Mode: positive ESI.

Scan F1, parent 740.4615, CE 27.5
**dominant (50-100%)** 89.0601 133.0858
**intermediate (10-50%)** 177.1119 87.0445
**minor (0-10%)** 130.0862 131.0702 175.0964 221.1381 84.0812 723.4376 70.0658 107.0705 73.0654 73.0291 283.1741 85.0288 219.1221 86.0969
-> The ion is C32H70NO17+. Likely class: Organooxygen compounds.

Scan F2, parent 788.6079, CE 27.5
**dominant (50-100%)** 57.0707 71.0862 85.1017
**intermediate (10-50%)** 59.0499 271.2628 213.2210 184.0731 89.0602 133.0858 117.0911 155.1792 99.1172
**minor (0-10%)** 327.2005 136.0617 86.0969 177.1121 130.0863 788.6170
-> Peaks explained: 271.2628 C17H35O2+, 213.2210 C14H29O+, 85.1017 C6H13+, 71.0862 C5H11+, 59.0499 C3H7O+, 57.0707 C4H9+. Ion C40H86NO13+, likely [M+NH4]+ of C40H82O13; structure open. Likely class: Organooxygen compounds.
Possible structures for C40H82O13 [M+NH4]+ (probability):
- CCCCCCCCCCCCOCC(C)OCC(C)OCC(C)OCC(C)OCCOCCOCCOCCOCCOCCOCCOCCO (in silico) 0.17
- CCCCCCCCCCCCCCCCOCCOCCOCCOCCOCCOCCOCCOCCOCCOCCOCCOCCO 0.03
- other 0.80

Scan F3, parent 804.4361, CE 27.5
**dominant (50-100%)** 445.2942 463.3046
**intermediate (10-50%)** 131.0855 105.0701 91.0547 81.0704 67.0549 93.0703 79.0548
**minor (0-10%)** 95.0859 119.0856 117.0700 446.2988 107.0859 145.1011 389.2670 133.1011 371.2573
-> Fragment formulas: 463.3046 C27H43O6+, 445.2942 C27H41O5+. Ion C39H66NO16+, likely [M+NH4]+ of C39H62O16; structure open.

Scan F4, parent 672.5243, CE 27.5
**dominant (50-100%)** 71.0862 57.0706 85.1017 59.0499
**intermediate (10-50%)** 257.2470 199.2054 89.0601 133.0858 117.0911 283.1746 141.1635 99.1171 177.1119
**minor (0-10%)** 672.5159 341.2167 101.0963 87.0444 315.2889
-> Fragment formulas: 71.0862 C5H11+, 57.0706 C4H9+. Ion C34H74NO11+, likely [M+NH4]+ of C34H70O11; structure open. Likely class: Organooxygen compounds.
Possible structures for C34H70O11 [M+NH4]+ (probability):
- CCCCCCCCCCOCC(C)OCC(C)OCC(C)OCC(C)OCCOCCOCCOCCOCCOCCO (in silico) 0.15
- other 0.85

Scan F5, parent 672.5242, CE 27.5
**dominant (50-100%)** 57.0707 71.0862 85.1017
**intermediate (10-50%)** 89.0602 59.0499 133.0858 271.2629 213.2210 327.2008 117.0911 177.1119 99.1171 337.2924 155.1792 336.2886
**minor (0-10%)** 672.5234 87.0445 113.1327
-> Assigned ions: 89.0602 C4H9O2+, 85.1017 C6H13+, 71.0862 C5H11+, 57.0707 C4H9+. Ion C34H74NO11+, likely [M+NH4]+ of C34H70O11; structure open. Likely class: Organooxygen compounds.
Possible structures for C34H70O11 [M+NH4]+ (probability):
- CCCCCCCCCCOCC(C)OCC(C)OCC(C)OCC(C)OCCOCCOCCOCCOCCOCCO (in silico) 0.15
- other 0.85

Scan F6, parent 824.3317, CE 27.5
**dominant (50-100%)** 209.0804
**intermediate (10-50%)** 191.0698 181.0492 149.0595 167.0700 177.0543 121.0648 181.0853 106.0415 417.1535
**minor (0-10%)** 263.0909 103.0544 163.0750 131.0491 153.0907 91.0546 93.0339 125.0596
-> Ion C39H54NO18+, likely [M+NH4]+ of C39H50O18; structure open. Likely class: Lignan glycosides.

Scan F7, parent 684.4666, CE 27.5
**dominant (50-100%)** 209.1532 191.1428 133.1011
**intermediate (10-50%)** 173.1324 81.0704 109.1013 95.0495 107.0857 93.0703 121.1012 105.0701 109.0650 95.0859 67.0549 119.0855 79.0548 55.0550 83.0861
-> Main product ions: 209.1532 C13H21O2+, 191.1428 C13H19O+, 173.1324 C13H17+, 133.1011 C10H13+. Best formula C37H62O10 as [M+NH4]+; not identified further.

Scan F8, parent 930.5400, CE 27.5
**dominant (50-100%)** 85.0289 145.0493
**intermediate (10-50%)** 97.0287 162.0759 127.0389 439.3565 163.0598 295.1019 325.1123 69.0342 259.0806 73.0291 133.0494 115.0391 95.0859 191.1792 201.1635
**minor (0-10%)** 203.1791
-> Fragments: 162.0759 C6H12NO4+, 145.0493 C6H9O4+, 97.0287 C5H5O2+, 85.0289 C4H5O2+. The ion is C47H80NO17+. Likely class: Prenol lipids.

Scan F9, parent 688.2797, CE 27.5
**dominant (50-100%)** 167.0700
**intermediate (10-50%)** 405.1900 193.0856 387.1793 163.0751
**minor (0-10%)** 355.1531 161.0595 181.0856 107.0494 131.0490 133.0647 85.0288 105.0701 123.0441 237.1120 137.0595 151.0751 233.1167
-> Ion C31H46NO16+, likely [M+NH4]+ of C31H42O16; structure open. Likely class: Lignan glycosides.

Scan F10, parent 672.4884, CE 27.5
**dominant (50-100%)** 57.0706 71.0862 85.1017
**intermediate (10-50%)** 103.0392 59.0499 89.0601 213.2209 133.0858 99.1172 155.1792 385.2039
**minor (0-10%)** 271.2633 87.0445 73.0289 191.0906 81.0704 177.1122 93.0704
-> Ion C33H70NO12+, likely [M+NH4]+ of C33H66O12; structure open.
Possible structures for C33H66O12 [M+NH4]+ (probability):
- CCCCCCCCCCCCCOCCOCCOCCOCCOCCOCCOCCOCCOCCOCC(=O)O 0.52
- other 0.48

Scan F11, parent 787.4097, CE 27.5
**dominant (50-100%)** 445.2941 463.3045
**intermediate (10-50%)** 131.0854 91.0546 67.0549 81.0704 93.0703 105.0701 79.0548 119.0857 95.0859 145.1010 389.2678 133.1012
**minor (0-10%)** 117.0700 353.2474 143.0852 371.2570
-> Assigned ions: 463.3045 C27H43O6+, 445.2941 C27H41O5+, 131.0854 C10H11+, 91.0546 C7H7+. Ion C39H63O16+, likely [M+H]+ of C39H62O16; structure open. Likely class: Steroids and steroid derivatives.

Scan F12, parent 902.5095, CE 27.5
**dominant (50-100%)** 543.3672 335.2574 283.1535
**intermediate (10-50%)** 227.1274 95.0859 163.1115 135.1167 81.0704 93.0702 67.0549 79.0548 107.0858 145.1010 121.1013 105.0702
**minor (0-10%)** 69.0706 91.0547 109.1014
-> Assigned ions: 543.3672 C33H51O6+, 335.2574 C21H35O3+. Ion C45H76NO17+, likely [M+NH4]+ of C45H72O17; structure open.

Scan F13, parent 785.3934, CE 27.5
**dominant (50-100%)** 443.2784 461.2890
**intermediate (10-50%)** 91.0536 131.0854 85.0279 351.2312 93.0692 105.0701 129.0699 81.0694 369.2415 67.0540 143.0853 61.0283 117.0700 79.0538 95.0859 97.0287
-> Fragment formulas: 461.2890 C27H41O6+, 443.2784 C27H39O5+. The ion is C39H61O16+.

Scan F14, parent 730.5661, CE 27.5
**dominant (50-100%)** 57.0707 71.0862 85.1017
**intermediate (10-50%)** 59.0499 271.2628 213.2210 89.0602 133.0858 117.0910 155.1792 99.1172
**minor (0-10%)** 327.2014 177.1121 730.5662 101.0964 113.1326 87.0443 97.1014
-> Peaks explained: 71.0862 C5H11+, 57.0707 C4H9+. Ion C37H80NO12+, likely [M+NH4]+ of C37H76O12; structure open. Likely class: Organooxygen compounds.
Possible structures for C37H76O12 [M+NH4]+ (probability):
- CCCCCCCCCCCCOCC(C)OCC(C)OCC(C)OCCOCCOCCOCCOCCOCCOCCOCCO (in silico) 0.12
- CCCCCCCCCCCCCCCOCCOCCOCCOCCOCCOCCOCCOCCOCCOCCOCCO 0.06
- other 0.82

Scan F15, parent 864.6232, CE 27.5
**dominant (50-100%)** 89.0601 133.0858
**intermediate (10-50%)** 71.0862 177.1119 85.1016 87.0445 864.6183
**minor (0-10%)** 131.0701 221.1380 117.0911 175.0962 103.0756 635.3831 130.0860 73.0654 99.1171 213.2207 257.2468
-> Assigned ions: 133.0858 C6H13O3+, 89.0601 C4H9O2+. Ion C42H90NO16+, likely [M+NH4]+ of C42H86O16; structure open. Likely class: Organooxygen compounds.
Possible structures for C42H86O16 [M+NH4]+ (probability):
- CCCCCCCCCCCCOCCOCCOCCOCCOCCOCCOCCOCCOCCOCCOCCOCCOCCOCCOCCO 0.30
- other 0.70

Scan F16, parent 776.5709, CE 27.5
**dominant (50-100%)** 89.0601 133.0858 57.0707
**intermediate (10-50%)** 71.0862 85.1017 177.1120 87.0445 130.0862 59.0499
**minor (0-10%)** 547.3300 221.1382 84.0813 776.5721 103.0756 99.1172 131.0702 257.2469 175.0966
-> Peaks explained: 133.0858 C6H13O3+, 89.0601 C4H9O2+. Ion C38H82NO14+, likely [M+NH4]+ of C38H78O14; structure open. Likely class: Organooxygen compounds.
Possible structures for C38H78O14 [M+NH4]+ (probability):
- CCCCCCCCCCCCOCCOCCOCCOCCOCCOCCOCCOCCOCCOCCOCCOCCOCCO 0.47
- other 0.53

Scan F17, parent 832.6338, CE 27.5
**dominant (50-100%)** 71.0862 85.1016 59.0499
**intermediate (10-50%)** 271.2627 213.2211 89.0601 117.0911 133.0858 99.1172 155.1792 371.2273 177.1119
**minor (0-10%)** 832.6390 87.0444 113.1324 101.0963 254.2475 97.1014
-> Fragment formulas: 271.2627 C17H35O2+, 213.2211 C14H29O+, 89.0601 C4H9O2+, 85.1016 C6H13+, 71.0862 C5H11+, 59.0499 C3H7O+. Ion C42H90NO14+, likely [M+NH4]+ of C42H86O14; structure open. Likely class: Organooxygen compounds.
Possible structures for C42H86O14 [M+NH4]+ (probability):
- CCCCCCCCCCCCOCC(C)OCC(C)OCC(C)OCC(C)OCCOCCOCCOCCOCCOCCOCCOCCOCCO (in silico) 0.16
- CCCCCCCCCCCCCCCCOCCOCCOCCOCCOCCOCCOCCOCCOCCOCCOCCOCCOCCO 0.06
- other 0.78

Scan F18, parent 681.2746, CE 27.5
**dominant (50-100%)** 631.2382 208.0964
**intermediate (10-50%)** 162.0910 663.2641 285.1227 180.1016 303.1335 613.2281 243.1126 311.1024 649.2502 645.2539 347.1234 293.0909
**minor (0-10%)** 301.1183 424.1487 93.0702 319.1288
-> Main product ions: 663.2641 C32H38F3N4O8+, 631.2382 C31H34F3N4O7+, 285.1227 C16H17N2O3+, 208.0964 C11H14NO3+, 180.1016 C10H14NO2+, 162.0910 C10H12NO+. Best formula C32H39F3N4O9 as [M+H]+; not identified further.

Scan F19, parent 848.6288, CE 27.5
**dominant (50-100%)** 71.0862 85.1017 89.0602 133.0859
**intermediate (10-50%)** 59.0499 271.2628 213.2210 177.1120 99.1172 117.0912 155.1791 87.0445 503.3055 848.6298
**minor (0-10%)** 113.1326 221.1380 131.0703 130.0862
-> Assigned ions: 85.1017 C6H13+, 71.0862 C5H11+. Ion C42H90NO15+, likely [M+NH4]+ of C42H86O15; structure open.
Possible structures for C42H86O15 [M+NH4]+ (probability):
- CCCCCCCCCCCOCC(C)OCC(C)OCC(C)OCCOCCOCCOCCOCCOCCOCCOCCOCCOCCOCCO (in silico) 0.15
- CCCCCCCCCCCCCCOCCOCCOCCOCCOCCOCCOCCOCCOCCOCCOCCOCCOCCOCCO 0.06
- other 0.79

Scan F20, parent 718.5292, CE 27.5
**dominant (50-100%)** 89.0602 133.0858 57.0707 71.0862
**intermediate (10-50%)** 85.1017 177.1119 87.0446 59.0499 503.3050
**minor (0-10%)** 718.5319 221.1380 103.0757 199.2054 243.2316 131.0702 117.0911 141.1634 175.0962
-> Fragment formulas: 133.0858 C6H13O3+, 89.0602 C4H9O2+, 57.0707 C4H9+. Ion C35H76NO13+, likely [M+NH4]+ of C35H72O13; structure open. Likely class: Organooxygen compounds.
Possible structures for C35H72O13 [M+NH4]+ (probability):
- CCCCCCCCCCCOCCOCCOCCOCCOCCOCCOCCOCCOCCOCCOCCOCCO 0.48
- other 0.52

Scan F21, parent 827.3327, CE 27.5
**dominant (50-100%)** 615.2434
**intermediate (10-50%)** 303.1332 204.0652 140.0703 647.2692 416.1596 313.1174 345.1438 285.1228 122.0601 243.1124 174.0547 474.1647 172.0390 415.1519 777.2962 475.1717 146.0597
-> Fragments: 303.1332 C16H19N2O4+, 204.0652 C11H10NO3+. Ion C40H51N4O15+, likely [M+H]+ of C40H50N4O15; structure open. Likely class: Tetrapyrroles and derivatives.

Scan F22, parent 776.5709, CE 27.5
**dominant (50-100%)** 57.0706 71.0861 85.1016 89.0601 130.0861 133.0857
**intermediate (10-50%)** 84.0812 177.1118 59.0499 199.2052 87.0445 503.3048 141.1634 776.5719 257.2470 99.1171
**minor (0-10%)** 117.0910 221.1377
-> Fragment formulas: 177.1118 C8H17O4+, 133.0857 C6H13O3+, 89.0601 C4H9O2+, 85.1016 C6H13+, 71.0861 C5H11+, 57.0706 C4H9+. The ion is C38H82NO14+. Likely class: Organooxygen compounds.

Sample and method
Organism listed for the study: Pithecellobium dulce
Instrument: Q Exactive
Title: Reference metabolome of Pithecellobium dulce, several tissues, redundant spectra removed
